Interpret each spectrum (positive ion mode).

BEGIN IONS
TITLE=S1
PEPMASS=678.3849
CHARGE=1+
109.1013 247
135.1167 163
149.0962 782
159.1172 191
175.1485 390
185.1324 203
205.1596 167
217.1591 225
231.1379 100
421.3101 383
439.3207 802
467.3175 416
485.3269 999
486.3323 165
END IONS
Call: Ion C36H56NO11+, likely [M+NH4]+ of C36H52O11; structure open. Estimated probability 0.93. Retention 4.8 min.
Fragment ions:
109.1013: C8H13+
135.1167: C10H15+
149.0962: C10H13O+
159.1172: C12H15+
175.1485: C13H19+
185.1324: C14H17+
205.1596: C14H21O+
217.1591: C15H21O+
231.1379: C15H19O2+
421.3101: C29H41O2+
439.3207: C29H43O3+
467.3175: C30H43O4+
485.3269: C30H45O5+

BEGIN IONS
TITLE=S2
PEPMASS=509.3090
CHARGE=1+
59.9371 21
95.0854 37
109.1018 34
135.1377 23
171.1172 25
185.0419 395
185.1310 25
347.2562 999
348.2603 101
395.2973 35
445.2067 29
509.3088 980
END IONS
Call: Ion C26H46NaO8+, likely [M+Na]+ of C26H46O8; structure open. Estimated probability 0.97. Retention 4.8 min.
Fragment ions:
185.0419: C6H10NaO5+
347.2562: C20H36NaO3+
509.3088: C26H46NaO8+ precursor

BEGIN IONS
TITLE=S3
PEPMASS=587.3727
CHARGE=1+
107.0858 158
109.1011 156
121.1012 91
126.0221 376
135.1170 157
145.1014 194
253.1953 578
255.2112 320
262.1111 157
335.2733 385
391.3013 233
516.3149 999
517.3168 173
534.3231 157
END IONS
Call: Ion C30H55N2O7S+, likely [M+NH4]+ of C30H51NO7S; structure open. Class: Steroids and steroid derivatives. Estimated probability 0.93. Retention 4.8 min.
Fragment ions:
107.0858: C8H11+
109.1011: C8H13+
121.1012: C9H13+
126.0221: C2H8NO3S+
135.1170: C10H15+
145.1014: C11H13+
253.1953: C19H25+
255.2112: C19H27+
262.1111: C11H20NO4S+
335.2733: C17H39N2O2S+
516.3149: C30H46NO4S+ loss of H9NO3
534.3231: C30H48NO5S+ loss of 2 H2O + NH3

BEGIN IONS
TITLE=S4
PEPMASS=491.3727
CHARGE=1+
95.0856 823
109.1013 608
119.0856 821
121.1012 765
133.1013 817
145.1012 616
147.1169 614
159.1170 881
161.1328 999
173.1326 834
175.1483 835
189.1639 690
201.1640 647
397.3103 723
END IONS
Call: Level 3: related to the [M+H]+ ion of Protopanaxatriol, CC(C)=CCCC(C)(O)C1CCC2(C)C1C(O)CC1C3(C)CCC(O)C(C)(C)C3C(O)CC12C, with +O -H2 (+13.9793 Da). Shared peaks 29, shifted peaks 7. That gives C30H50O5 ([M+H]+). Treat the relationship as a lead only. Retention 5.0 min.
Fragment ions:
95.0856: C7H11+
109.1013: C8H13+
119.0856: C9H11+
121.1012: C9H13+
133.1013: C10H13+
145.1012: C11H13+
147.1169: C11H15+
159.1170: C12H15+
161.1328: C12H17+
173.1326: C13H17+
175.1483: C13H19+
189.1639: C14H21+

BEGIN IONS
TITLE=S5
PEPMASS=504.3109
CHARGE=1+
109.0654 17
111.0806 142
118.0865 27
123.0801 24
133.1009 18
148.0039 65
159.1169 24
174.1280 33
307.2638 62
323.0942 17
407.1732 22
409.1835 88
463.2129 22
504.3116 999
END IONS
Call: Ion C27H47NNaO4S+, likely [M+Na]+ of C27H47NO4S; structure open. Class: Steroids and steroid derivatives. Another ion of the same compound would help confirm this. Estimated probability 0.92. Retention 5.1 min.
Fragment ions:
109.0654: C7H9O+
111.0806: C7H11O+
118.0865: C5H12NO2+
123.0801: C8H11O+
133.1009: C10H13+
159.1169: C12H15+
174.1280: C12H16N+
307.2638: C20H35O2+
504.3116: C27H47NNaO4S+ precursor

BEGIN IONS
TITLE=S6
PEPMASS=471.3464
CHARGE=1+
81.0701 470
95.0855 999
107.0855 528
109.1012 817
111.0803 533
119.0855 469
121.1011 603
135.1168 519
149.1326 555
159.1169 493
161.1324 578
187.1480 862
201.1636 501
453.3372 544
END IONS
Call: The ion is C30H47O4+. Class: Prenol lipids. Estimated probability 1.00. Retention 5.1 min.
Fragment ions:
81.0701: C6H9+
95.0855: C7H11+
107.0855: C8H11+
109.1012: C8H13+
111.0803: C7H11O+
119.0855: C9H11+
121.1011: C9H13+
135.1168: C10H15+
149.1326: C11H17+
159.1169: C12H15+
161.1324: C12H17+
187.1480: C14H19+
201.1636: C15H21+
453.3372: C30H45O3+ loss of H2O

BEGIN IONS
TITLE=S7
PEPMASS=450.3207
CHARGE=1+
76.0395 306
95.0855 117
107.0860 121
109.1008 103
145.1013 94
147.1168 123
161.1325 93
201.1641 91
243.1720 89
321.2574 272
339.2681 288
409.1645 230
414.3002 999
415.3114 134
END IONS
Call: Level 3: C26H43NO5 | [M+H]+ | Glycoursodeoxycholic acid or isomer | CC(CCC(=O)NCC(=O)O)C1CCC2C3C(O)CC4CC(O)CCC4(C)C3CCC12C Ambiguous: glycodeoxycholic acid (CC(CCC(=O)NCC(=O)O)C1CCC2C3CCC4CC(O)CCC4(C)C3CC(O)C12C) fits too. Class: Lipids and lipid-like molecules > Steroids and steroid derivatives. Retention 5.1 min.
Fragment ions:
76.0395: C2H6NO2+
95.0855: C7H11+
107.0860: C8H11+
109.1008: C8H13+
145.1013: C11H13+
147.1168: C11H15+
161.1325: C12H17+
201.1641: C15H21+
321.2574: C24H33+
339.2681: C24H35O+
414.3002: C26H40NO3+ loss of 2 H2O

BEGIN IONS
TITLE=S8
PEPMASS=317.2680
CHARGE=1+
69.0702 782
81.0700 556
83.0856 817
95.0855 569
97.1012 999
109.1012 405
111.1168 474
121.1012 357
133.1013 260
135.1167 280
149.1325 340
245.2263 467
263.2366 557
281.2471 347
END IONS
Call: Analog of 8-hydroxy-8-(3-octyloxiran-2-yl)octanoic acid (CCCCCCCCC1OC1C(O)CCCCCCC(=O)O); mass difference +2.0157, +H2. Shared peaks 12, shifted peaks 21. Ion C18H37O4+, neutral C18H36O4. The link is tentative. Retention 5.1 min.
Fragment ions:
81.0700: C6H9+
83.0856: C6H11+
95.0855: C7H11+
97.1012: C7H13+
109.1012: C8H13+
111.1168: C8H15+
121.1012: C9H13+
133.1013: C10H13+
135.1167: C10H15+
149.1325: C11H17+
245.2263: C18H29+ loss of H8O4
263.2366: C18H31O+ loss of 3 H2O
281.2471: C18H33O2+ loss of 2 H2O

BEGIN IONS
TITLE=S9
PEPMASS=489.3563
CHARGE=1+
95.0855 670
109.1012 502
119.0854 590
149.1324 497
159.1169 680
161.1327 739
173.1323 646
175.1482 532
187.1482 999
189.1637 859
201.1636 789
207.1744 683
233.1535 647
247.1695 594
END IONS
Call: Ion C30H49O5+, likely [M+H]+ of C30H48O5; structure open. Class: Prenol lipids. Estimated probability 0.96. Retention 5.1 min.
Fragment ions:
95.0855: C7H11+
109.1012: C8H13+
119.0854: C9H11+
149.1324: C11H17+
159.1169: C12H15+
161.1327: C12H17+
173.1323: C13H17+
175.1482: C13H19+
187.1482: C14H19+
189.1637: C14H21+
201.1636: C15H21+
207.1744: C14H23O+
233.1535: C15H21O2+
247.1695: C16H23O2+

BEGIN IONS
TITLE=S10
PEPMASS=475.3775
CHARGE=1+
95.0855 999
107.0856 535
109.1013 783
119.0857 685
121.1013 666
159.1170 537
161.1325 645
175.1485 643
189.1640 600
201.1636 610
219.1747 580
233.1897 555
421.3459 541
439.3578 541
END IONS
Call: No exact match. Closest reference: Protopanaxatriol, CC(C)=CCCC(C)(O)C1CCC2(C)C1C(O)CC1C3(C)CCC(O)C(C)(C)C3C(O)CC12C ([M+H-H2O]+ 459.3833), shifted by +15.9949 (+O). (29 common, 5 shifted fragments) That gives C30H51O4+. Likely change: an extra oxygen (hydroxylated or oxidized form). The link is tentative. Retention 5.2 min.
Fragment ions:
95.0855: C7H11+
107.0856: C8H11+
109.1013: C8H13+
119.0857: C9H11+
121.1013: C9H13+
159.1170: C12H15+
161.1325: C12H17+
175.1485: C13H19+
189.1640: C14H21+
201.1636: C15H21+
219.1747: C15H23O+
233.1897: C16H25O+
421.3459: C30H45O+ loss of 3 H2O
439.3578: C30H47O2+ loss of 2 H2O

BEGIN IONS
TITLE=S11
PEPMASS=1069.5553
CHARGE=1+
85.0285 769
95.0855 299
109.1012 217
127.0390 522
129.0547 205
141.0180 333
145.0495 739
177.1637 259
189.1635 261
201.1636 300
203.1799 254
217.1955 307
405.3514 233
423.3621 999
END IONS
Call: [M+H]+ of C54H84O21: Soyasaponin bg, CC1=C(O)C(=O)CC(OC2CC(C)(C)CC3C4=CCC5C6(C)CCC(OC7OC(C(=O)O)C(O)C(O)C7OC7OC(CO)C(O)C(O)C7OC7OC(C)C(O)C(O)C7O)C(C)(CO)C6CCC5(C)C4(C)CCC23C)O1, or an isomer much like it. Estimated probability 0.90. Retention 5.3 min.
Fragment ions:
85.0285: C4H5O2+
95.0855: C7H11+
109.1012: C8H13+
127.0390: C6H7O3+
129.0547: C6H9O3+
141.0180: C6H5O4+
145.0495: C6H9O4+
177.1637: C13H21+
189.1635: C14H21+
201.1636: C15H21+
203.1799: C15H23+
217.1955: C16H25+
405.3514: C30H45+
423.3621: C30H47O+
Chance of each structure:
Soyasaponin bg, CC1=C(O)C(=O)CC(OC2CC(C)(C)CC3C4=CCC5C6(C)CCC(OC7OC(C(=O)O)C(O)C(O)C7OC7OC(CO)C(O)C(O)C7OC7OC(C)C(O)C(O)C7O)C(C)(CO)C6CCC5(C)C4(C)CCC23C)O1 as [M+H]+, p=0.21
Primulic acid, CC1OC(OC2C(OC3CCC4(C)C(CCC5(C)C4CC=C4C6CC(C)(C)CCC6(CO)C(O)CC45C)C3(C)C)OC(C(=O)O)C(OC3OC(COC4OC(CO)C(O)C(O)C4O)C(O)C(O)C3O)C2O)C(O)C(O)C1O as [M+H-2H2O]+, p=0.03
something else, p=0.76

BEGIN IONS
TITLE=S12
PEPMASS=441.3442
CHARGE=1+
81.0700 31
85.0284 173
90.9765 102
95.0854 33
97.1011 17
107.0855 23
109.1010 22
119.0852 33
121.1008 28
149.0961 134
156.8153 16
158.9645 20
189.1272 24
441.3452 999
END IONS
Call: The ion is C26H46N2NaO2+. Another ion of the same compound would help confirm this. Estimated probability 0.92. Retention 5.5 min.
Fragment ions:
81.0700: C6H9+
85.0284: C4H5O2+
95.0854: C7H11+
97.1011: C7H13+
107.0855: C8H11+
109.1010: C8H13+
119.0852: C9H11+
121.1008: C9H13+
149.0961: C10H13O+
189.1272: C13H17O+
441.3452: C26H46N2NaO2+ precursor

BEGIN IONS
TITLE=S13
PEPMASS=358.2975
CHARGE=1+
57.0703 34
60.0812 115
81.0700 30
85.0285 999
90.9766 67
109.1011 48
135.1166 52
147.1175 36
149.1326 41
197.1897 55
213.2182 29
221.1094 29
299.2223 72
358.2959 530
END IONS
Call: The ion is C20H40NO4+. Class: Fatty Acyls. Estimated probability 1.00. Retention 5.6 min.
Fragment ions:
60.0812: C3H10N+
85.0285: C4H5O2+
109.1011: C8H13+
135.1166: C10H15+
149.1326: C11H17+
197.1897: C13H25O+
299.2223: C17H31O4+ loss of C3H9N
358.2959: C20H40NO4+ precursor

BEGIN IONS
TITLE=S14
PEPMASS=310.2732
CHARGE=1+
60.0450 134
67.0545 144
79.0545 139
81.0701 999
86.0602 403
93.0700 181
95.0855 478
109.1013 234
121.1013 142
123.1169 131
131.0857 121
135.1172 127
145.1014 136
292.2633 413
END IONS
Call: The ion is C19H36NO2+. Estimated probability 1.00. Retention 5.6 min.
Fragment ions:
60.0450: C2H6NO+
67.0545: C5H7+
79.0545: C6H7+
81.0701: C6H9+
86.0602: C4H8NO+
93.0700: C7H9+
95.0855: C7H11+
109.1013: C8H13+
121.1013: C9H13+
123.1169: C9H15+
131.0857: C10H11+
135.1172: C10H15+
145.1014: C11H13+
292.2633: C19H34NO+ loss of H2O

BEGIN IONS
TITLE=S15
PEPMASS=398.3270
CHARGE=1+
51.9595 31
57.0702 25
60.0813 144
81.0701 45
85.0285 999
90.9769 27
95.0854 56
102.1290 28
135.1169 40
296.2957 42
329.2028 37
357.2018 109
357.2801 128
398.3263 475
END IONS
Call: Ion C23H44NO4+, likely [M]+ of C23H44NO4; structure open. Class: Fatty Acyls. Estimated probability 0.94. Retention 6.2 min.
Fragment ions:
60.0813: C3H10N+
81.0701: C6H9+
85.0285: C4H5O2+
95.0854: C7H11+
296.2957: C19H38NO+
398.3263: C23H44NO4+ precursor

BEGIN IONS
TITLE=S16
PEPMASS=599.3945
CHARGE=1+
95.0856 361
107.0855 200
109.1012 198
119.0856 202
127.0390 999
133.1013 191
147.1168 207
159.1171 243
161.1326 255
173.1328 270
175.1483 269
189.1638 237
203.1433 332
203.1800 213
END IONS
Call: Ion C36H55O7+, likely [M+H]+ of C36H54O7; structure open. Estimated probability 0.73. Retention 6.4 min.
Fragment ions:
95.0856: C7H11+
107.0855: C8H11+
109.1012: C8H13+
119.0856: C9H11+
127.0390: C6H7O3+
133.1013: C10H13+
147.1168: C11H15+
159.1171: C12H15+
161.1326: C12H17+
173.1328: C13H17+
175.1483: C13H19+
189.1638: C14H21+
203.1433: C14H19O+
203.1800: C15H23+
